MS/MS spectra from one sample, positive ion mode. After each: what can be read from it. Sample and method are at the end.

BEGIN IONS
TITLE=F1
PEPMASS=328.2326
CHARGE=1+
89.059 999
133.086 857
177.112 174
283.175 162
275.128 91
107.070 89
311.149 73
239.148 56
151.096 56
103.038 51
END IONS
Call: Likely formula C14H30O7 ([M+NH4]+, ion C14H34NO7+). tR 3.2 min.
Chance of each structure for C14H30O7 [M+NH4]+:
- CCOCCOCCOCCOCCOCCOCCO (0.48)
- CCC(O)COCCOCCOCCOCCOCCO (0.03)
- none of these (0.49)
Fragment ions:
- 89.059: C4H9O2+
- 103.038: C4H7O3+
- 107.070: C4H11O3+
- 133.086: C6H13O3+
- 151.096: C6H15O4+
- 177.112: C8H17O4+
- 239.148: C10H23O6+ (C4H11NO lost)
- 283.175: C12H27O7+ (C2H7N lost)

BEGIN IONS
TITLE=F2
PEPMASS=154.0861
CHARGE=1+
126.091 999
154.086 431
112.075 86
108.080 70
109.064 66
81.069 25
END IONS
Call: Composition C8H12NO2+; not identified further. tR 3.0 min.
Fragment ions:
- 108.080: C7H10N+ (CH2O2 lost)
- 109.064: C7H9O+ (CH3NO lost)
- 112.075: C6H10NO+ (C2H2O lost)
- 126.091: C7H12NO+ (CO lost)
- 154.086: precursor

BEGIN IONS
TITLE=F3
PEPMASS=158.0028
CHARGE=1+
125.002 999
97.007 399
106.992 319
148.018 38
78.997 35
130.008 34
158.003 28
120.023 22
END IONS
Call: Not annotated. tR 0.7 min.

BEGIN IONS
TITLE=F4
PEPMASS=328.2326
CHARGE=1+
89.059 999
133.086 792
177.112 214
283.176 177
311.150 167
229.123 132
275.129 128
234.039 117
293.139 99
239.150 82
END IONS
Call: Likely formula C14H30O7 ([M+NH4]+, ion C14H34NO7+). Class: Organooxygen compounds. tR 3.0 min.
Chance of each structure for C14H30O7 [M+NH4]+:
- CCOCCOCCOCCOCCOCCOCCO (0.48)
- CCC(O)COCCOCCOCCOCCOCCO (0.03)
- none of these (0.49)
Fragment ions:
- 89.059: C4H9O2+
- 133.086: C6H13O3+
- 177.112: C8H17O4+

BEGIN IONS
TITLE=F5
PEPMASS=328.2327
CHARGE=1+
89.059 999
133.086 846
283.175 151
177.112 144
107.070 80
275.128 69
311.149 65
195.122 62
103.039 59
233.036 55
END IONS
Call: Likely formula C14H30O7 ([M+NH4]+, ion C14H34NO7+). tR 3.2 min.
Chance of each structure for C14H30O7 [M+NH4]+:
- CCOCCOCCOCCOCCOCCOCCO (0.48)
- CCC(O)COCCOCCOCCOCCOCCO (0.03)
- none of these (0.49)
Fragment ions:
- 89.059: C4H9O2+
- 103.039: C4H7O3+
- 107.070: C4H11O3+
- 133.086: C6H13O3+
- 177.112: C8H17O4+
- 195.122: C8H19O5+
- 283.175: C12H27O7+ (C2H7N lost)

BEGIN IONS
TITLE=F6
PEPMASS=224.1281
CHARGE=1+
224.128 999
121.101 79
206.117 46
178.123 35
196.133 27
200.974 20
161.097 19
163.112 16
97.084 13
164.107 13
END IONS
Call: Composition C12H18NO3+; not identified further. tR 1.2 min.
Fragment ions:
- 121.101: C9H13+
- 161.097: C11H13O+ (CH5NO2 lost)
- 163.112: C11H15O+ (CH3NO2 lost)
- 164.107: C10H14NO+ (C2H4O2 lost)
- 178.123: C11H16NO+ (CH2O2 lost)
- 196.133: C11H18NO2+ (CO lost)
- 206.117: C12H16NO2+ (H2O lost)
- 224.128: precursor

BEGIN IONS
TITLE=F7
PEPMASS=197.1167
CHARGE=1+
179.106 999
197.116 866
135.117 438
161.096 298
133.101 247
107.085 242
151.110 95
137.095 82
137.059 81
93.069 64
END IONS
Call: Loliolide, C11H16O3, [M+H]+, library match (level 2). SMILES CC1(C)CC(O)CC2(C)OC(=O)C=C12. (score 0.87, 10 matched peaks). tR 2.1 min.
Fragment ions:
- 93.069: C7H9+
- 107.085: C8H11+ (C3H6O3 lost)
- 133.101: C10H13+ (CH2O2 + H2O lost)
- 135.117: C10H15+ (CH2O3 lost)
- 137.059: C8H9O2+ (C3H8O lost)
- 161.096: C11H13O+ (2 H2O lost)
- 179.106: C11H15O2+ (H2O lost)
- 197.116: precursor

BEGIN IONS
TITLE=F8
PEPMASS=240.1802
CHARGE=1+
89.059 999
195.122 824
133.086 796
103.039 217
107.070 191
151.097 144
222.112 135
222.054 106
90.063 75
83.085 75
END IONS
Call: Likely formula C10H22O5 ([M+NH4]+, ion C10H26NO5+). tR 1.7 min.
Chance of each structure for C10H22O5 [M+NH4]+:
- 3,6,9,12-Tetraoxatetradecan-1-ol, CCOCCOCCOCCOCCO (0.43)
- none of these (0.57)
Fragment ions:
- 83.085: C6H11+
- 89.059: C4H9O2+
- 103.039: C4H7O3+
- 107.070: C4H11O3+
- 151.097: C6H15O4+ (C4H11NO lost)
- 195.122: C8H19O5+ (C2H7N lost)

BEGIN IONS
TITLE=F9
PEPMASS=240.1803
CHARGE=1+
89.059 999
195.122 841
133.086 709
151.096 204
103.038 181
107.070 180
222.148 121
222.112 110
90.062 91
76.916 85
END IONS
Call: Likely formula C10H22O5 ([M+NH4]+, ion C10H26NO5+). Class: Organooxygen compounds. tR 1.7 min.
Chance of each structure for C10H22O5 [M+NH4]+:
- 3,6,9,12-Tetraoxatetradecan-1-ol, CCOCCOCCOCCOCCO (0.43)
- none of these (0.57)
Fragment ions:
- 89.059: C4H9O2+
- 103.038: C4H7O3+
- 107.070: C4H11O3+
- 151.096: C6H15O4+ (C4H11NO lost)
- 195.122: C8H19O5+ (C2H7N lost)

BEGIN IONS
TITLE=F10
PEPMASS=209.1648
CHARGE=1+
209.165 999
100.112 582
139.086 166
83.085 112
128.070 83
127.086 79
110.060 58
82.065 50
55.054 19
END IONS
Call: Composition C12H21N2O+; not identified further. tR 3.3 min.
Fragment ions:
- 82.065: C5H8N+
- 83.085: C6H11+
- 100.112: C6H14N+
- 110.060: C6H8NO+ (C6H13N lost)
- 127.086: C6H11N2O+ (C6H10 lost)
- 139.086: C7H11N2O+ (C5H10 lost)
- 209.165: precursor

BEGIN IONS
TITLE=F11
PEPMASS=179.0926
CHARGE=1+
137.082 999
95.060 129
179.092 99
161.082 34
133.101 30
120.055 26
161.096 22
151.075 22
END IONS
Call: Composition C8H11N4O+; not identified further. tR 0.2 min.
Fragment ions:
- 95.060: C5H7N2+ (C3H4N2O lost)
- 137.082: C6H9N4+ (C2H2O lost)
- 179.092: precursor

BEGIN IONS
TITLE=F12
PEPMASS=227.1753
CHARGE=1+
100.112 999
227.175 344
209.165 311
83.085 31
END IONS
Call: Composition C12H23N2O2+; not identified further. tR 3.6 min.
Fragment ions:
- 100.112: C6H14N+
- 209.165: C12H21N2O+ (H2O lost)
- 227.175: precursor

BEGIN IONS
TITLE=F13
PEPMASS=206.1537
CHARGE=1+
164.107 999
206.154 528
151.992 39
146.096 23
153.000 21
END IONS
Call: Composition C13H20NO+; not identified further. tR 2.7 min.
Fragment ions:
- 164.107: C10H14NO+ (C3H6 lost)
- 206.154: precursor

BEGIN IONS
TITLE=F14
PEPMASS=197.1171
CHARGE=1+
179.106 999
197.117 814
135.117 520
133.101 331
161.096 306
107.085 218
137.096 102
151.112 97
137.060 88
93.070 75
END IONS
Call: [M+H]+ of Loliolide (C11H16O3); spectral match. CC1(C)CC(O)CC2(C)OC(=O)C=C12. tR 2.3 min.
Fragment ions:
- 93.070: C7H9+
- 107.085: C8H11+ (C3H6O3 lost)
- 133.101: C10H13+ (CH2O2 + H2O lost)
- 135.117: C10H15+ (CH2O3 lost)
- 137.060: C8H9O2+ (C3H8O lost)
- 137.096: C9H13O+ (C2H4O2 lost)
- 151.112: C10H15O+ (CH2O2 lost)
- 161.096: C11H13O+ (2 H2O lost)
- 179.106: C11H15O2+ (H2O lost)
- 197.117: precursor

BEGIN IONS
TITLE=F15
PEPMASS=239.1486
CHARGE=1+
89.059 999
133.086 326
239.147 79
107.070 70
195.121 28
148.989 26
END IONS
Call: Composition C10H23O6+; not identified further. Possibly formed in the source. tR 1.9 min.
Fragment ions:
- 89.059: C4H9O2+
- 107.070: C4H11O3+
- 133.086: C6H13O3+
- 239.147: precursor

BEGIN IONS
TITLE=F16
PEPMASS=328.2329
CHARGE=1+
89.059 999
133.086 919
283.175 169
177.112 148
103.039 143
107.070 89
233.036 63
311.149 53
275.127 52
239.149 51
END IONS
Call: Likely formula C14H30O7 ([M+NH4]+, ion C14H34NO7+). tR 3.6 min.
Chance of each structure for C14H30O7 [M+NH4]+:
- CCOCCOCCOCCOCCOCCOCCO (0.48)
- CCC(O)COCCOCCOCCOCCOCCO (0.03)
- none of these (0.49)
Fragment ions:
- 89.059: C4H9O2+
- 103.039: C4H7O3+
- 107.070: C4H11O3+
- 133.086: C6H13O3+
- 177.112: C8H17O4+
- 239.149: C10H23O6+ (C4H11NO lost)
- 283.175: C12H27O7+ (C2H7N lost)

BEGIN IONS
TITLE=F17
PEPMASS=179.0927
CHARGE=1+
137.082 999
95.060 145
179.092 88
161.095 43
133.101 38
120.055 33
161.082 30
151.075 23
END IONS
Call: Composition C8H11N4O+; not identified further. tR 0.1 min.
Fragment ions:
- 95.060: C5H7N2+ (C3H4N2O lost)
- 137.082: C6H9N4+ (C2H2O lost)
- 179.092: precursor

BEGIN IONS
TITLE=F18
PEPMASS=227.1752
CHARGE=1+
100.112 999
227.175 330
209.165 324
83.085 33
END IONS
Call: Composition C12H23N2O2+; not identified further. tR 3.2 min.
Fragment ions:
- 100.112: C6H14N+
- 209.165: C12H21N2O+ (H2O lost)
- 227.175: precursor

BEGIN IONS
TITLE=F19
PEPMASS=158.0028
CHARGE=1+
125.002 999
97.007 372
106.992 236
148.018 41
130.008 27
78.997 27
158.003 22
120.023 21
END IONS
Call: No confident match or formula. tR 1.0 min.

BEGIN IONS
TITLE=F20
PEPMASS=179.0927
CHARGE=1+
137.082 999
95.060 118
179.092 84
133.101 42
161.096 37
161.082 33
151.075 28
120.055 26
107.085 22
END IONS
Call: Composition C8H11N4O+; not identified further. tR 0.6 min.
Fragment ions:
- 95.060: C5H7N2+ (C3H4N2O lost)
- 137.082: C6H9N4+ (C2H2O lost)
- 179.092: precursor

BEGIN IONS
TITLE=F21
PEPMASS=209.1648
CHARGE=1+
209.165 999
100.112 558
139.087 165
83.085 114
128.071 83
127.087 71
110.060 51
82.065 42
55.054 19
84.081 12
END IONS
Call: Composition C12H21N2O+; not identified further. tR 3.3 min.
Fragment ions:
- 82.065: C5H8N+
- 83.085: C6H11+
- 100.112: C6H14N+
- 110.060: C6H8NO+ (C6H13N lost)
- 127.087: C6H11N2O+ (C6H10 lost)
- 139.087: C7H11N2O+ (C5H10 lost)
- 209.165: precursor

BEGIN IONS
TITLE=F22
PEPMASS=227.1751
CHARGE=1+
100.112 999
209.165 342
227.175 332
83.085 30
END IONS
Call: Composition C12H23N2O2+; not identified further. tR 3.2 min.
Fragment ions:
- 100.112: C6H14N+
- 209.165: C12H21N2O+ (H2O lost)
- 227.175: precursor

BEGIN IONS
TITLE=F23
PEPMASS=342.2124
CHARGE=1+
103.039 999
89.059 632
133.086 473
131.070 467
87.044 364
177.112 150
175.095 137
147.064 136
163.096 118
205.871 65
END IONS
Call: Likely formula C14H28O8 ([M+NH4]+, ion C14H32NO8+). tR 3.6 min.
Chance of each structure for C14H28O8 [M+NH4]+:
- CCOC(=O)COCCOCCOCCOCCOCCO (0.50)
- none of these (0.50)
Fragment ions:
- 87.044: C4H7O2+
- 89.059: C4H9O2+
- 103.039: C4H7O3+
- 131.070: C6H11O3+
- 133.086: C6H13O3+
- 147.064: C6H11O4+
- 163.096: C7H15O4+
- 175.095: C8H15O4+
- 177.112: C8H17O4+

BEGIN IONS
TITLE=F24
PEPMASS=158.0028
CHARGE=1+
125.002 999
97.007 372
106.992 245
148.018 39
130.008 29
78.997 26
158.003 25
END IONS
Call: Not annotated. tR 1.0 min.

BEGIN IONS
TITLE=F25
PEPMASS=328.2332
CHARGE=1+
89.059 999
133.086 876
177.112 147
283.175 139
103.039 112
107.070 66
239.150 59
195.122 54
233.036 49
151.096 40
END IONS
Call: Likely formula C14H30O7 ([M+NH4]+, ion C14H34NO7+). Class: Organooxygen compounds. tR 3.6 min.
Chance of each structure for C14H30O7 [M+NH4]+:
- CCOCCOCCOCCOCCOCCOCCO (0.48)
- CCC(O)COCCOCCOCCOCCOCCO (0.03)
- none of these (0.49)
Fragment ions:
- 89.059: C4H9O2+
- 103.039: C4H7O3+
- 107.070: C4H11O3+
- 133.086: C6H13O3+
- 151.096: C6H15O4+
- 177.112: C8H17O4+
- 195.122: C8H19O5+
- 283.175: C12H27O7+ (C2H7N lost)

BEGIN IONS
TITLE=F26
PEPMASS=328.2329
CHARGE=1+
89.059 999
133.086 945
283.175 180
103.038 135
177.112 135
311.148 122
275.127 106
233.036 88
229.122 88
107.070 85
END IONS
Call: Likely formula C14H30O7 ([M+NH4]+, ion C14H34NO7+). Class: Organooxygen compounds. tR 3.3 min.
Chance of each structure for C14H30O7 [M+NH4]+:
- CCOCCOCCOCCOCCOCCOCCO (0.48)
- CCC(O)COCCOCCOCCOCCOCCO (0.03)
- none of these (0.49)
Fragment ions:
- 89.059: C4H9O2+
- 103.038: C4H7O3+
- 107.070: C4H11O3+
- 133.086: C6H13O3+
- 177.112: C8H17O4+
- 283.175: C12H27O7+ (C2H7N lost)

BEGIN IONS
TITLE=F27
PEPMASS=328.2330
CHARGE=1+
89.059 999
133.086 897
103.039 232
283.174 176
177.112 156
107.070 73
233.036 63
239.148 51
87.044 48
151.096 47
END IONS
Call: Likely formula C14H30O7 ([M+NH4]+, ion C14H34NO7+). tR 3.5 min.
Chance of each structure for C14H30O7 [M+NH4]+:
- CCOCCOCCOCCOCCOCCOCCO (0.48)
- CCC(O)COCCOCCOCCOCCOCCO (0.03)
- none of these (0.49)
Fragment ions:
- 87.044: C4H7O2+
- 89.059: C4H9O2+
- 103.039: C4H7O3+
- 107.070: C4H11O3+
- 133.086: C6H13O3+
- 151.096: C6H15O4+
- 177.112: C8H17O4+
- 239.148: C10H23O6+ (C4H11NO lost)
- 283.174: C12H27O7+ (C2H7N lost)

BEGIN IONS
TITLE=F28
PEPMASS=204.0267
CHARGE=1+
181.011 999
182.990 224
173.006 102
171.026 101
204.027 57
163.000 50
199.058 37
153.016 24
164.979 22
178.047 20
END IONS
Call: Unknown. tR 1.1 min.

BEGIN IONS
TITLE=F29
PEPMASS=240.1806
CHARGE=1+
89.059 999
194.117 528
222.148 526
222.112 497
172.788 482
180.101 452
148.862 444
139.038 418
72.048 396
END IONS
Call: Unassigned. tR 1.1 min.

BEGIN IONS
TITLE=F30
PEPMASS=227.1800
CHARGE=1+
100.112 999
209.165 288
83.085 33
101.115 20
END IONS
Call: No confident match or formula. tR 3.3 min.

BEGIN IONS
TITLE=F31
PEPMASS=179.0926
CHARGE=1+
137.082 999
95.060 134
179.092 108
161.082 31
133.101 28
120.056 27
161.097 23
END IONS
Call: Composition C8H11N4O+; not identified further. tR 0.2 min.
Fragment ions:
- 95.060: C5H7N2+ (C3H4N2O lost)
- 137.082: C6H9N4+ (C2H2O lost)
- 179.092: precursor

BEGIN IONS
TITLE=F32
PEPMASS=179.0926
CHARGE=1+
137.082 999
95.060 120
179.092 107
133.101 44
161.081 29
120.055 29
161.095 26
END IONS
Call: Composition C8H11N4O+; not identified further. tR 0.4 min.
Fragment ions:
- 95.060: C5H7N2+ (C3H4N2O lost)
- 137.082: C6H9N4+ (C2H2O lost)
- 179.092: precursor

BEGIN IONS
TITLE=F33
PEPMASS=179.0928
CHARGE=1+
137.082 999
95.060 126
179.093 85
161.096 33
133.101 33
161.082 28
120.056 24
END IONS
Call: Likely formula C8H10N4O ([M+H]+, ion C8H11N4O+). tR 0.1 min.
Fragment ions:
- 95.060: C5H7N2+ (C3H4N2O lost)
- 137.082: C6H9N4+ (C2H2O lost)
- 179.093: precursor

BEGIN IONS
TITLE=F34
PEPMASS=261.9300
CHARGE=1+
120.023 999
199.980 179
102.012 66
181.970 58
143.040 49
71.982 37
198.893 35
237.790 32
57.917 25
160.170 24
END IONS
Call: No confident match or formula. tR 1.0 min.

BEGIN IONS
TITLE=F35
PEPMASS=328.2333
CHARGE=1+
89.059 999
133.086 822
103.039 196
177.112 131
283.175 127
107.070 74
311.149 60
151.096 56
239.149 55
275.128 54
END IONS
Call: Likely formula C14H30O7 ([M+NH4]+, ion C14H34NO7+). tR 3.5 min.
Chance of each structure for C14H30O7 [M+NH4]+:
- CCOCCOCCOCCOCCOCCOCCO (0.48)
- CCC(O)COCCOCCOCCOCCOCCO (0.03)
- none of these (0.49)
Fragment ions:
- 89.059: C4H9O2+
- 103.039: C4H7O3+
- 107.070: C4H11O3+
- 133.086: C6H13O3+
- 151.096: C6H15O4+
- 177.112: C8H17O4+
- 239.149: C10H23O6+ (C4H11NO lost)
- 283.175: C12H27O7+ (C2H7N lost)

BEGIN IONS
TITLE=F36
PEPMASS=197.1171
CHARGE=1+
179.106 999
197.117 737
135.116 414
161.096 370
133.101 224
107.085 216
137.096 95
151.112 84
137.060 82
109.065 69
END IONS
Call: Level 2: Loliolide | C11H16O3 | [M+H]+ | O=C1C=C2C(C)(C)CC(O)CC2(C)O1. tR 2.4 min.
Fragment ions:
- 107.085: C8H11+ (C3H6O3 lost)
- 109.065: C7H9O+ (C4H8O2 lost)
- 133.101: C10H13+ (CH2O2 + H2O lost)
- 135.116: C10H15+ (CH2O3 lost)
- 137.060: C8H9O2+ (C3H8O lost)
- 137.096: C9H13O+ (C2H4O2 lost)
- 151.112: C10H15O+ (CH2O2 lost)
- 161.096: C11H13O+ (2 H2O lost)
- 179.106: C11H15O2+ (H2O lost)
- 197.117: precursor

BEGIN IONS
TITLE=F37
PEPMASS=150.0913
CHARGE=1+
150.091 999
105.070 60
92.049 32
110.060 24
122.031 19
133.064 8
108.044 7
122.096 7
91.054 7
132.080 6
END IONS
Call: Composition C9H12NO+; not identified further. tR 2.2 min.
Fragment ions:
- 91.054: C7H7+ (C2H5NO lost)
- 92.049: C6H6N+ (C3H6O lost)
- 105.070: C8H9+ (CH3NO lost)
- 108.044: C6H6NO+ (C3H6 lost)
- 110.060: C6H8NO+ (C3H4 lost)
- 122.096: C8H12N+ (CO lost)
- 132.080: C9H10N+ (H2O lost)
- 133.064: C9H9O+ (NH3 lost)
- 150.091: precursor

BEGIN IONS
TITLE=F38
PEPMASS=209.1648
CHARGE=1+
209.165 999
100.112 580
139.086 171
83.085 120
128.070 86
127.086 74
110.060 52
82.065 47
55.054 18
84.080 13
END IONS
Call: Composition C12H21N2O+; not identified further. tR 3.5 min.
Fragment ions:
- 82.065: C5H8N+
- 83.085: C6H11+
- 100.112: C6H14N+
- 110.060: C6H8NO+ (C6H13N lost)
- 127.086: C6H11N2O+ (C6H10 lost)
- 139.086: C7H11N2O+ (C5H10 lost)
- 209.165: precursor

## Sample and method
Source given for the study: environmental samples
Mass spectrometer: Q Exactive
Preparation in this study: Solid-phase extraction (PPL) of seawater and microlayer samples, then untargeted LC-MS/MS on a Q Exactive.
Sample metadata: extract: solid-phase extraction (PPL); setting: seaspray mesocosm; material: filter
Dataset: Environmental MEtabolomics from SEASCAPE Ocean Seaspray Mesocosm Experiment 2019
